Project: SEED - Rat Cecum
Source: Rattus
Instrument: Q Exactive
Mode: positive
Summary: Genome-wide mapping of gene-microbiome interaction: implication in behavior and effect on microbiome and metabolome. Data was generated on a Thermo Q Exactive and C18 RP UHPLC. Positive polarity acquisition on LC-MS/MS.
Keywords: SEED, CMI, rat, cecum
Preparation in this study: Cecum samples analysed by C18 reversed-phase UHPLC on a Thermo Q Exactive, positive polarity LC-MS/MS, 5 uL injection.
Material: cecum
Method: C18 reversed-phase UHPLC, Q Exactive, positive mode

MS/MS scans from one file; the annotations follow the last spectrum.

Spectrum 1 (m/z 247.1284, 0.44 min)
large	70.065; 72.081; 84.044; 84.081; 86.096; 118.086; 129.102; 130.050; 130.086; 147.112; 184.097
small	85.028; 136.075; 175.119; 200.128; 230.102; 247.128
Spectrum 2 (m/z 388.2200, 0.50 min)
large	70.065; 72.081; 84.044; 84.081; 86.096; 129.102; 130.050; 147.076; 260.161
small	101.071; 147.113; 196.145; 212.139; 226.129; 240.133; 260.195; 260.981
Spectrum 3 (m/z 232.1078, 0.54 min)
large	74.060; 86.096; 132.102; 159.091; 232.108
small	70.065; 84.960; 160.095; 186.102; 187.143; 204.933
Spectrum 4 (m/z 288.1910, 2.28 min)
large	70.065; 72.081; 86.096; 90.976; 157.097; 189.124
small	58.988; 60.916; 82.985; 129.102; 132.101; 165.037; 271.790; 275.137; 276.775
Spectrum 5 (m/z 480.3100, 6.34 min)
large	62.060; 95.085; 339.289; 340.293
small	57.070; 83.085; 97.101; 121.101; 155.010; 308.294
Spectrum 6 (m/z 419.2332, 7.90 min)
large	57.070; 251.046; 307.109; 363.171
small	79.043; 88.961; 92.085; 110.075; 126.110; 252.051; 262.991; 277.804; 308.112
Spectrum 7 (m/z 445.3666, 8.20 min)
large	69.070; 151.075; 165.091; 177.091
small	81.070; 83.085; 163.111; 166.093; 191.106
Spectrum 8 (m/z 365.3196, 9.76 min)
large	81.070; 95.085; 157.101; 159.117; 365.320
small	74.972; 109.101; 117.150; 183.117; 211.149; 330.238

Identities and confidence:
1 (247.1284): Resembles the [M+H]+ spectrum of Gamma-Glutamylalanine (CC(NC(=O)CCC(N)C(=O)O)C(=O)O, m/z 219.0975); the precursor differs by +C2H4. That gives C10H18N2O5 ([M+H]+). The scaffold is a hypothesis.
Fragment ions: 70.065 C4H8N+ | 72.081 C4H10N+ | 84.044 C4H6NO+ | 84.081 C5H10N+ | 85.028 C4H5O2+ | 118.086 C5H12NO2+ | 130.050 C5H8NO3+ | 130.086 C6H12NO2+ | 184.097 C9H14NO3+ (CH5NO2 lost) | 230.102 C10H16NO5+ (NH3 lost) | 247.128 C10H19N2O5+ (precursor)
2 (388.2200): The ion is C16H30N5O6+. Class: Polypeptides.
Fragment ions: 70.065 C4H8N+ | 72.081 C4H10N+ | 84.044 C4H6NO+ | 84.081 C5H10N+ | 86.096 C5H12N+ | 101.071 C4H9N2O+ | 129.102 C6H13N2O+ | 130.050 C5H8NO3+ | 147.076 C5H11N2O3+ | 147.113 C6H15N2O2+ | 196.145 C10H18N3O+ | 212.139 C10H18N3O2+ | 240.133 C11H18N3O3+
3 (232.1078): Tentative composition C12H14N3O2+.
Fragment ions: 70.065 C4H8N+ | 74.060 C3H8NO+ | 159.091 C10H11N2+ (C2H3NO2 lost) | 186.102 C11H12N3+ (CH2O2 lost) | 232.108 C12H14N3O2+ (precursor)
4 (288.1910): Likely formula C13H25N3O4 ([M+H]+, ion C13H26N3O4+).
Chance of each structure for C13H25N3O4 [M+H]+: Val-Gly-Ile, CCC(C)C(NC(=O)CNC(=O)C(N)C(C)C)C(=O)O, p=0.36 | Val-Gly-Leu, CC(C)CC(NC(=O)CNC(=O)C(N)C(C)C)C(=O)O, p=0.09 | other, p=0.55
Fragment ions: 70.065 C4H8N+ | 72.081 C4H10N+ | 86.096 C5H12N+ | 129.102 C6H13N2O+ | 132.101 C6H14NO2+ | 157.097 C7H13N2O2+ | 189.124 C8H17N2O3+ (C5H9NO lost)
5 (480.3100): Lipid LPE 18:1 (C23H46NO7P, [M+H]+); chains and positions are not fixed.
Fragment ions: 57.070 C4H9+ | 62.060 C2H8NO+ | 83.085 C6H11+ | 95.085 C7H11+ | 97.101 C7H13+ | 121.101 C9H13+ | 155.010 C3H8O5P+ | 308.294 C20H38NO+ | 339.289 C21H39O3+
6 (419.2332): The ion is C24H36O4P+. Class: Organic phosphoric acids and derivatives. May be an in-source fragment.
Fragment ions: 57.070 C4H9+ | 251.046 C12H12O4P+ | 307.109 C16H20O4P+ | 363.171 C20H28O4P+ (C4H8 lost)
7 (445.3666): The ion is C29H49O3+.
Fragment ions: 69.070 C5H9+ | 81.070 C6H9+ | 83.085 C6H11+ | 151.075 C9H11O2+ | 163.111 C11H15O+ | 165.091 C10H13O2+ | 177.091 C11H13O2+ | 191.106 C12H15O2+
8 (365.3196): Tentative composition C27H41+.
Fragment ions: 81.070 C6H9+ | 95.085 C7H11+ | 109.101 C8H13+ | 157.101 C12H13+ | 159.117 C12H15+ | 183.117 C14H15+ | 211.149 C16H19+ | 365.320 C27H41+ (precursor)
